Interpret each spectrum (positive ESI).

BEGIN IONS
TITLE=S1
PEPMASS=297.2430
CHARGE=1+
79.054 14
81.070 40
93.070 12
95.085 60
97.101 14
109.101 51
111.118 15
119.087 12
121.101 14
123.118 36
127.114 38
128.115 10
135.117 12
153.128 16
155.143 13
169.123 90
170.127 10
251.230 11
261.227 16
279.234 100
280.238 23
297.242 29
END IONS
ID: Composition C18H33O3+; not identified further. RT = 5.7 min.
Peak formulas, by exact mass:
- 297.242: C18H33O3+ (precursor)
- 279.234: C18H31O2+ loss of H2O
- 169.123: C10H17O2+
- 155.143: C10H19O+
- 153.128: C10H17O+
- 135.117: C10H15+
- 123.118: C9H15+
- 121.101: C9H13+
- 119.087: C9H11+
- 111.118: C8H15+
- 109.101: C8H13+
- 97.101: C7H13+
- 95.085: C7H11+
- 93.070: C7H9+
- 81.070: C6H9+
- 79.054: C6H7+

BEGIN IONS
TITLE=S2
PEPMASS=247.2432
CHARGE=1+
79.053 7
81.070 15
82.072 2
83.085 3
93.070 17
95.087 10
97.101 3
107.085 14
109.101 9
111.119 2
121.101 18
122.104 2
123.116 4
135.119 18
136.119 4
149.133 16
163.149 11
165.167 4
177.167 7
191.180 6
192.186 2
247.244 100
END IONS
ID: Composition C18H31+; not identified further. RT = 5.9 min.
Peak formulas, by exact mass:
- 247.244: C18H31+ (precursor)
- 191.180: C14H23+ loss of C4H8
- 163.149: C12H19+ loss of C6H12
- 149.133: C11H17+ loss of C7H14
- 121.101: C9H13+
- 109.101: C8H13+
- 107.085: C8H11+
- 97.101: C7H13+
- 95.087: C7H11+
- 93.070: C7H9+
- 83.085: C6H11+
- 81.070: C6H9+

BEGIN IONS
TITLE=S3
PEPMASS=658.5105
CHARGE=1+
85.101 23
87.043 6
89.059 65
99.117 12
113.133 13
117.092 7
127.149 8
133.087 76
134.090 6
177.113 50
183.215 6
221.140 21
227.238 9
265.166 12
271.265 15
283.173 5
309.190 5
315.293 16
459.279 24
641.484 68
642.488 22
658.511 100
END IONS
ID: Composition C33H72NO11+; not identified further. Likely class: Organooxygen compounds. RT = 6.0 min.
Peak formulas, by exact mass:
- 658.511: C33H72NO11+ (precursor)
- 641.484: C33H69O11+ loss of NH3
- 459.279: C20H43O11+
- 315.293: C22H37N+•
- 265.166: C12H25O6+
- 227.238: C15H31O+
- 177.113: C8H17O4+
- 133.087: C6H13O3+
- 127.149: C9H19+
- 117.092: C6H13O2+
- 113.133: C8H17+
- 99.117: C7H15+
- 89.059: C4H9O2+
- 85.101: C6H13+

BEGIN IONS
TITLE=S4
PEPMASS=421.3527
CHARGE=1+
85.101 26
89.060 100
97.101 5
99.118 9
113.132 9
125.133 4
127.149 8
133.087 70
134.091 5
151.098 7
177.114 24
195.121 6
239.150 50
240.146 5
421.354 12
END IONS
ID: Likely formula C23H48O6 ([M+H]+, ion C23H49O6+). Likely class: Organooxygen compounds. RT = 6.1 min.
Peak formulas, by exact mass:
- 421.354: C23H49O6+ (precursor)
- 239.150: C10H23O6+
- 151.098: C6H15O4+
- 127.149: C9H19+
- 125.133: C9H17+
- 97.101: C7H13+
- 85.101: C6H13+
Ranked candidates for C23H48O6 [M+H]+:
- 0.46 2-[2-[2-[2-(2-tridecoxyethoxy)ethoxy]ethoxy]ethoxy]ethanol, CCCCCCCCCCCCCOCCOCCOCCOCCOCCO
- 0.04 CC(C)CC(C)CC(C)CC(C)COCCOCCOCCOCCOCCO
- 0.03 CC(C)CC(C)CCCC(C)CCOCCOCCOCCOCCOCCO
- 0.47 other

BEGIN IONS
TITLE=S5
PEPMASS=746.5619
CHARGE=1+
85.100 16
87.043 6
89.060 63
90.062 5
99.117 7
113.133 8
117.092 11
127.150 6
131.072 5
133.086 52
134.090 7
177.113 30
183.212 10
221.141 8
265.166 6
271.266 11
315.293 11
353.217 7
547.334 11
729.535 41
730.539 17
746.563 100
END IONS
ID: Likely formula C37H76O13 ([M+NH4]+, ion C37H80NO13+). RT = 6.1 min.
Peak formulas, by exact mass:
- 746.563: C37H80NO13+ (precursor)
- 729.535: C37H77O13+ loss of NH3
- 547.334: C24H51O13+
- 353.217: C16H33O8+
- 315.293: C22H37N+•
- 265.166: C12H25O6+
- 221.141: C13H19NO2+•
- 183.212: C13H27+
- 177.113: C8H17O4+
- 133.086: C6H13O3+
- 131.072: C6H11O3+
- 117.092: C6H13O2+
- 113.133: C8H17+
- 99.117: C7H15+
- 89.060: C4H9O2+
Ranked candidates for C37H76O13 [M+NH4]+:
- 0.34 CCCCCCCCCCCCCOCCOCCOCCOCCOCCOCCOCCOCCOCCOCCOCCOCCO
- 0.06 CC(C)CCCCCCCCCCOCCOCCOCCOCCOCCOCCOCCOCCOCCOCCOCCOCCO
- 0.60 other

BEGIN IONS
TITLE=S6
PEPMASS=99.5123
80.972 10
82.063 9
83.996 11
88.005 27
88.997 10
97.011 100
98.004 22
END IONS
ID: Unassigned. RT = 6.5 min

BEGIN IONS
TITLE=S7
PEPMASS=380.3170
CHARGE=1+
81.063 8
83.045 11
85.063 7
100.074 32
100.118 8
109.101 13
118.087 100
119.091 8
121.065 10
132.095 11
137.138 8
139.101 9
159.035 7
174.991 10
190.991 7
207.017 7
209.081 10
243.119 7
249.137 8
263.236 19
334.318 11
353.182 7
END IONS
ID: Composition C23H42NO3+; not identified further. RT = 6.7 min.
Peak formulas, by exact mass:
- 121.065: C8H9O+
- 118.087: C5H12NO2+
- 109.101: C8H13+

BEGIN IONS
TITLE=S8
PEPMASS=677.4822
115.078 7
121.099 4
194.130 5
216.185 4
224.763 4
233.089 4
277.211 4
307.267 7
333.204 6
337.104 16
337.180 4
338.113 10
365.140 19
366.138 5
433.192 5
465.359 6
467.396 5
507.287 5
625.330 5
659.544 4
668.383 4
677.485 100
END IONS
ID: Unknown. RT = 6.8 min

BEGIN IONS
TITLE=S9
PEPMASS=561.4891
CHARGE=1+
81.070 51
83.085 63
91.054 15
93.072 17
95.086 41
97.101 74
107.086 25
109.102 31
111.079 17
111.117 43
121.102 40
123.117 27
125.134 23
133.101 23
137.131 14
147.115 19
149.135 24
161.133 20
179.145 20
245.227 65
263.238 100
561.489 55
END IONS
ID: Composition C36H65O4+; not identified further. RT = 6.9 min.
Peak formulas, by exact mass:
- 561.489: C36H65O4+ (precursor)
- 263.238: C18H31O+
- 245.227: C18H29+
- 161.133: C12H17+
- 133.101: C10H13+
- 123.117: C9H15+
- 121.102: C9H13+
- 111.117: C8H15+
- 109.102: C8H13+
- 107.086: C8H11+
- 97.101: C7H13+
- 95.086: C7H11+
- 91.054: C7H7+
- 83.085: C6H11+
- 81.070: C6H9+

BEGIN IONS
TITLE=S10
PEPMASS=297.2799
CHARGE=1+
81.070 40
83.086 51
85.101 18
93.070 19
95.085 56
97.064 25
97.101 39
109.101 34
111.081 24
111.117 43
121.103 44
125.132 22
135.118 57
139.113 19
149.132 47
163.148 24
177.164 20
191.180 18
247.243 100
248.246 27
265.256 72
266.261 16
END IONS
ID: Composition C19H37O2+; not identified further. Likely class: Fatty Acyls. RT = 6.9 min.
Peak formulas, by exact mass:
- 247.243: C18H31+ loss of CH6O2
- 163.148: C12H19+
- 149.132: C11H17+
- 139.113: C9H15O+
- 135.118: C10H15+
- 125.132: C9H17+
- 111.117: C8H15+
- 111.081: C7H11O+
- 109.101: C8H13+
- 97.101: C7H13+
- 97.064: C6H9O+
- 95.085: C7H11+
- 93.070: C7H9+
- 85.101: C6H13+
- 83.086: C6H11+
- 81.070: C6H9+

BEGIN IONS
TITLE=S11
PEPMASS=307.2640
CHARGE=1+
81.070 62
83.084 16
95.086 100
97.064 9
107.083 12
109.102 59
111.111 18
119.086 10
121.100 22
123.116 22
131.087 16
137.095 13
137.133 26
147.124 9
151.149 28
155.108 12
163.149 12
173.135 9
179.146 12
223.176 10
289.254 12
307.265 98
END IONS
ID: Composition C20H35O2+; not identified further. RT = 7.1 min.
Peak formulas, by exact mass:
- 307.265: C20H35O2+ (precursor)
- 289.254: C20H33O+ loss of H2O
- 163.149: C12H19+
- 155.108: C9H15O2+
- 151.149: C11H19+
- 137.133: C10H17+
- 131.087: C10H11+
- 119.086: C9H11+
- 109.102: C8H13+
- 95.086: C7H11+
- 81.070: C6H9+

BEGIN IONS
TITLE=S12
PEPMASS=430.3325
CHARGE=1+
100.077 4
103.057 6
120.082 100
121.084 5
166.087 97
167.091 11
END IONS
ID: Likely formula C27H43NO3 ([M+H]+, ion C27H44NO3+). RT = 7.3 min.
Peak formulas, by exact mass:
- 166.087: C9H12NO2+
- 120.082: C8H10N+
- 100.077: C5H10NO+

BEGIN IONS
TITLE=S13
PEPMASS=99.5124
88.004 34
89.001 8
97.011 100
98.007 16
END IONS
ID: No annotation. RT = 7.6 min

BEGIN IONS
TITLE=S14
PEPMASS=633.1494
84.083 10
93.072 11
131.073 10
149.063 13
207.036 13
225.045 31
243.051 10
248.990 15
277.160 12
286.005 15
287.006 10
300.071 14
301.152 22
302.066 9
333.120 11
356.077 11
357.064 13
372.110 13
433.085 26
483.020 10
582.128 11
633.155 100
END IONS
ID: Unassigned. RT = 7.9 min

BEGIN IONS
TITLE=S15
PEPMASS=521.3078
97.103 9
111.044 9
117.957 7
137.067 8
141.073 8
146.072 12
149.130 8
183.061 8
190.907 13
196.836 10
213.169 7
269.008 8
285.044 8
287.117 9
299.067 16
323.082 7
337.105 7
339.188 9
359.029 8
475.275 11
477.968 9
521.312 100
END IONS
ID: Not annotated. RT = 8.8 min

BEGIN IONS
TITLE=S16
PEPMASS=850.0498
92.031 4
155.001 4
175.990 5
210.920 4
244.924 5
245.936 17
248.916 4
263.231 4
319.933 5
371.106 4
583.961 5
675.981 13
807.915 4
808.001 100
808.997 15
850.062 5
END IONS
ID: No confident match or formula. RT = 9.4 min

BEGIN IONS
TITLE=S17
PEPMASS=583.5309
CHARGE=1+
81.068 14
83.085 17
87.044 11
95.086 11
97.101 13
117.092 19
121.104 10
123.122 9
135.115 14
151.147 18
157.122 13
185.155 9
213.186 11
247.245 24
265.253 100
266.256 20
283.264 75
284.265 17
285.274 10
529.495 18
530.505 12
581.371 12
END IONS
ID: Composition C36H71O5+; not identified further. RT = 9.5 min.
Peak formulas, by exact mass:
- 283.264: C18H35O2+
- 265.253: C18H33O+
- 213.186: C13H25O2+
- 185.155: C11H21O2+
- 117.092: C6H13O2+
- 97.101: C7H13+
- 95.086: C7H11+
- 87.044: C4H7O2+
- 83.085: C6H11+
Ranked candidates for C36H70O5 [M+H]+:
- 0.22 12-(7-hydroxyoctadecanoyloxy)octadecanoic acid, CCCCCCCCCCCC(O)CCCCCC(=O)OC(CCCCCC)CCCCCCCCCCC(=O)O
- 0.08 12-(12-hydroxyoctadecanoyloxy)octadecanoic acid, CCCCCCC(O)CCCCCCCCCCC(=O)OC(CCCCCC)CCCCCCCCCCC(=O)O
- 0.03 2-(18-hydroxyoctadecanoyloxy)octadecanoic acid, CCCCCCCCCCCCCCCCC(OC(=O)CCCCCCCCCCCCCCCCCO)C(=O)O
- 0.67 other

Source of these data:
Source: Homo sapiens
MS platform: maXis
Preparation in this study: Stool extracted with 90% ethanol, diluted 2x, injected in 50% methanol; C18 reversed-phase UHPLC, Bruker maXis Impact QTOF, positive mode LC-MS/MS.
Material: stool
Treatment: antibiotic use: Never
Clinical group: rotavirus vaccine responder
Cesarean delivery: No
Extract: 90% ethanol
Data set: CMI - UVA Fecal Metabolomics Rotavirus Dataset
